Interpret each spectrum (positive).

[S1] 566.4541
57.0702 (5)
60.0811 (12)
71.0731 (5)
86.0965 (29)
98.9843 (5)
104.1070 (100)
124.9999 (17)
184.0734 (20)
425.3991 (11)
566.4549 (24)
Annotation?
Assigned ions: 104.1070 C5H14NO+, 86.0965 C5H12N+. Ion C30H65NO6P+, likely [M+H]+ of C30H64NO6P; structure open. Estimated probability 0.94. RT = 3.5 min

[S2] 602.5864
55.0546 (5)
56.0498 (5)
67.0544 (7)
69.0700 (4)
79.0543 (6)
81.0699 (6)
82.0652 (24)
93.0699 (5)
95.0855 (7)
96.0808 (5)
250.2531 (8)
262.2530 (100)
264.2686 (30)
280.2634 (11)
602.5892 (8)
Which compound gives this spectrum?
Main product ions: 264.2686 C18H34N+, 262.2530 C18H32N+. Ion formula C40H76NO2+; adduct and structure open. Estimated probability 1.00. RT = 4.5 min

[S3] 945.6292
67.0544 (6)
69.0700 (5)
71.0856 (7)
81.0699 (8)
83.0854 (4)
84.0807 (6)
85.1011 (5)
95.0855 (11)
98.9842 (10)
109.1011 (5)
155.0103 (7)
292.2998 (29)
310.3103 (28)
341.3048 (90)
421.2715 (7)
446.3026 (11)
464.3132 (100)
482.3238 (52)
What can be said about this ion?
Ion formula C46H95N2O13P2+; adduct and structure open. Another ion of the same compound would help confirm this. Estimated probability 0.90. RT = 3.0 min

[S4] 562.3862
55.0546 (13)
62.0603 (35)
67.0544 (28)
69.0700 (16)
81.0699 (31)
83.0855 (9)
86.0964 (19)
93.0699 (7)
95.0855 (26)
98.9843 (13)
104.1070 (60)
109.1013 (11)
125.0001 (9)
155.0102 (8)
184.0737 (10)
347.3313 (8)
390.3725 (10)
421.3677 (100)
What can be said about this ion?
Fragments: 421.3677 C27H49O3+, 104.1070 C5H14NO+, 81.0699 C6H9+, 62.0603 C2H8NO+. Ion formula C29H57NO7P+; adduct and structure open. Class: Glycerophospholipids. Estimated probability 0.92. RT = 3.2 min

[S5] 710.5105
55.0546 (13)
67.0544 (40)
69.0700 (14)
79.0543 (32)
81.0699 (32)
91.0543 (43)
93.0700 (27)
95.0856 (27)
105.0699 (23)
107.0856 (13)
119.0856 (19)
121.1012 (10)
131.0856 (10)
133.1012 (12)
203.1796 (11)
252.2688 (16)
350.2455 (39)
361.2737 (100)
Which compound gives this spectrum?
Fragments: 361.2737 C23H37O3+, 91.0543 C7H7+. Ion formula C40H73NO7P+; adduct and structure open. Estimated probability 0.96. RT = 3.8 min

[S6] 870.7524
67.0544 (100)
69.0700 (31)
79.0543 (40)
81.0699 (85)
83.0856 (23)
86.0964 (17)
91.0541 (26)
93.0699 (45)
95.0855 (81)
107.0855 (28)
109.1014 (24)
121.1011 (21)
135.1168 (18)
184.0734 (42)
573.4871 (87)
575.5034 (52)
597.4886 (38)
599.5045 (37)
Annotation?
Fragments: 573.4871 C37H65O4+, 67.0544 C5H7+. The ion is best explained as C55H100NO6+. RT = 4.8 min

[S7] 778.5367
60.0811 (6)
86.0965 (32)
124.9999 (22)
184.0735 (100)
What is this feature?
Fragment formulas: 184.0735 C5H15NO4P+, 124.9999 C2H6O4P+, 86.0965 C5H12N+, 60.0811 C3H10N+. Level 3: PC 36:6 | C44H76NO8P | [M+H]+. RT = 3.7 min

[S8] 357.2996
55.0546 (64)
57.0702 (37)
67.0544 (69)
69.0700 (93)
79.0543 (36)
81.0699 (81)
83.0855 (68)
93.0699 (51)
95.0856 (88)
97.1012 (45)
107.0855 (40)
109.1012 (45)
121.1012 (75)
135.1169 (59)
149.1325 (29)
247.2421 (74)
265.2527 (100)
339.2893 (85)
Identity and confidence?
Peaks explained: 339.2893 C21H39O3+, 265.2527 C18H33O+, 121.1012 C9H13+, 95.0856 C7H11+, 81.0699 C6H9+, 69.0700 C5H9+. Lipid MG 18:1 (C21H40O4, [M+H]+); chains and positions are not fixed. Estimated probability 0.98. RT = 3.2 min

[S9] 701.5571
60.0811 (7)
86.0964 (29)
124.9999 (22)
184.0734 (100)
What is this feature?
Fragment formulas: 184.0734 C5H15NO4P+, 124.9999 C2H6O4P+, 86.0964 C5H12N+, 60.0811 C3H10N+. Fragments are those of a sphingomyelin. Mass fits SM 34:2;O2, C39H77N2O6P, as [M+H]+. RT = 3.7 min

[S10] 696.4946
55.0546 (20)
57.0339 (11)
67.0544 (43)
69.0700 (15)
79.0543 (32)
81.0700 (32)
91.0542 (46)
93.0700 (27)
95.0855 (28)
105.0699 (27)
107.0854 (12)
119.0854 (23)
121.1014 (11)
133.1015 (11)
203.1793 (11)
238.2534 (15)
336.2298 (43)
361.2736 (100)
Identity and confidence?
Peaks explained: 361.2736 C23H37O3+, 336.2298 C16H35NO4P+, 91.0542 C7H7+, 81.0700 C6H9+, 79.0543 C6H7+, 67.0544 C5H7+. Ion formula C39H71NO7P+; adduct and structure open. Estimated probability 0.95. RT = 3.7 min

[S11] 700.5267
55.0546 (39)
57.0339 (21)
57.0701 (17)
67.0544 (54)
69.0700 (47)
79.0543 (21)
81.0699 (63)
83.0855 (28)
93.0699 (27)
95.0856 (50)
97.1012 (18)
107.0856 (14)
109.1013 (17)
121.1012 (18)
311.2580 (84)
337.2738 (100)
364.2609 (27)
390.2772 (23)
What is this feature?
Assigned ions: 337.2738 C21H37O3+, 311.2580 C19H35O3+. Lipid PE O-34:3 (C39H74NO7P, [M+H]+); chains and positions are not fixed. Estimated probability 0.93. RT = 4.1 min

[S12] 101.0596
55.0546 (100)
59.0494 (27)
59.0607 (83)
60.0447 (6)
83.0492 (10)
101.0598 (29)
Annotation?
Assigned ions: 83.0492 C5H7O+, 59.0494 C3H7O+, 55.0546 C4H7+. Neutral formula C5H8O2 ([M+H]+); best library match 5-valerolactone, SMILES O=C1CCCCO1. RT = 3.6 min

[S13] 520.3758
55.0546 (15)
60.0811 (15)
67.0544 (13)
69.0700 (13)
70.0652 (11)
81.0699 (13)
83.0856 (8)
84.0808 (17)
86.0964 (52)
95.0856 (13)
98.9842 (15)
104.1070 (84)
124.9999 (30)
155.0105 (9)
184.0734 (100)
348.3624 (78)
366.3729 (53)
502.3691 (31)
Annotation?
Assigned ions: 184.0734 C5H15NO4P+, 104.1070 C5H14NO+, 86.0964 C5H12N+. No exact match. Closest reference: LPC 18:1 ([M]+ 522.3554), shifted by -1.9793 (+CH2 -O). That gives C27H55NO6P+. Treat the relationship as a lead only. RT = 3.2 min

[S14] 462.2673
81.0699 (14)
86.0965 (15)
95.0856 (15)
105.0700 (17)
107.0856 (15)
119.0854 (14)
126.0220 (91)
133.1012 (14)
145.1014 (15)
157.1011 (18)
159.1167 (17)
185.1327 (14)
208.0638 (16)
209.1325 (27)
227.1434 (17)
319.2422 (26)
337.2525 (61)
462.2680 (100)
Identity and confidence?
Assigned ions: 337.2525 C24H33O+, 126.0220 C2H8NO3S+. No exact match. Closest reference: (((7a,12b)-7,12-dihydroxy-24-oxocholan-24-yl)amino)ethanesulfonic acid, CC(CCC(=O)NCCS(=O)(=O)O)C1CCC2C3C(O)CC4CCCCC4(C)C3CC(O)C12C ([M+H-2H2O]+ 464.2829), shifted by -2.0157 (-H2). That gives C26H40NO4S+. The scaffold is a hypothesis. RT = 5.8 min

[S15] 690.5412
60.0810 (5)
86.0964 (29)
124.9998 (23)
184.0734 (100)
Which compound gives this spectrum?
Assigned ions: 184.0734 C5H15NO4P+, 124.9998 C2H6O4P+, 86.0964 C5H12N+. Level 3: PC O-30:1 | C38H76NO7P | [M+H]+. RT = 4.5 min

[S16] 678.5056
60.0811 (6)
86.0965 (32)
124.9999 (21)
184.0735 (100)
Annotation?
Main product ions: 184.0735 C5H15NO4P+, 86.0965 C5H12N+. Level 3: PC 28:0 | C36H72NO8P | [M+H]+. RT = 3.8 min

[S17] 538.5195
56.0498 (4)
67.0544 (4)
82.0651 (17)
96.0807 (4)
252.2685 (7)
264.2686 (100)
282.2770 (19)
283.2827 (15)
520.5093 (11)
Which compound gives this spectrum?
Peaks explained: 264.2686 C18H34N+, 252.2685 C17H34N+, 82.0651 C5H8N+, 67.0544 C5H7+. Level 3: C34H67NO3 | [M+H]+ | Cer 18:1;O2/16:0 or isomer. RT = 4.1 min

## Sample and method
Species: Mus musculus
Mass spectrometer: Q Exactive
Sample: time: 12 days post infection; material: large intestine tissue; method: reverse phase C8, positive ESI, Q Exactive Plus, ddMS2; health: Chagas disease; setting: 2.5 cm from anus; treatment: Trypanosoma cruzi infection
Study: Mice GIMap Large-Intestine Positive
Repository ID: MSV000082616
